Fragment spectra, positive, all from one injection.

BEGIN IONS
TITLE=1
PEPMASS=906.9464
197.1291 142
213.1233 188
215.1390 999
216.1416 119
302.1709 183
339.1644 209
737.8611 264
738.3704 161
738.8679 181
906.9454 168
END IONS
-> Not annotated. Elutes at 4.7 min.

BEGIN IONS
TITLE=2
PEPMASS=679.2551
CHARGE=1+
337.0464 21
337.1052 537 C13H22O8P+
338.1090 107
339.1112 29
365.1360 999
366.1388 180
367.1429 56
END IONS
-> Level 4: C21H48N2O20P+. Elutes at 7.1 min.

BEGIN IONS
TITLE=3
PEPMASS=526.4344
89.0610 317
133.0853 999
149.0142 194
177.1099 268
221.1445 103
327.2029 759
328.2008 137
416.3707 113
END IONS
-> No confident match or formula. Elutes at 8.1 min.

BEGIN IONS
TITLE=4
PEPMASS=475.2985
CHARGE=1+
147.1170 27
251.0462 763 C12H12O4P+
252.0518 102
307.1101 999 C16H20O4P+
308.1142 179
325.1188 39
363.1727 900 C20H28O4P+
364.1757 223
419.2336 102 C24H36O4P+ (loss of C4H8)
420.2451 40
END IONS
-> C28H44O4P+; most likely C28H43O4P as [M+H]+. No structure assigned. Confidence 0.90. Elutes at 8.3 min.
Structure candidates for C28H43O4P [M+H]+, most likely first: bis(2,4-ditert-butylphenyl) hydrogen phosphate, CC(C)(C)c1ccc(OP(=O)(O)Oc2ccc(C(C)(C)C)cc2C(C)(C)C)c(C(C)(C)C)c1, p=0.30 | bis(2,6-ditert-butylphenyl) hydrogen phosphate, CC(C)(C)c1cccc(C(C)(C)C)c1OP(=O)(O)Oc1c(C(C)(C)C)cccc1C(C)(C)C, p=0.07 | CC(C)(C)CC(C)(C)c1ccc(OP(=O)(O)Oc2ccc(C(C)(C)CC(C)(C)C)cc2)cc1, p=0.04 | bis(3,5-ditert-butylphenyl) hydrogen phosphate, CC(C)(C)c1cc(OP(=O)(O)Oc2cc(C(C)(C)C)cc(C(C)(C)C)c2)cc(C(C)(C)C)c1, p=0.03 | none of these, p=0.56

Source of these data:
Source given for the study: food metagenome
Mass spectrometer: maXis
This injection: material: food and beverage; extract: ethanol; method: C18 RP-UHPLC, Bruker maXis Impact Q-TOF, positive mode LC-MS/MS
Project: Global Foodomics dataset 3500
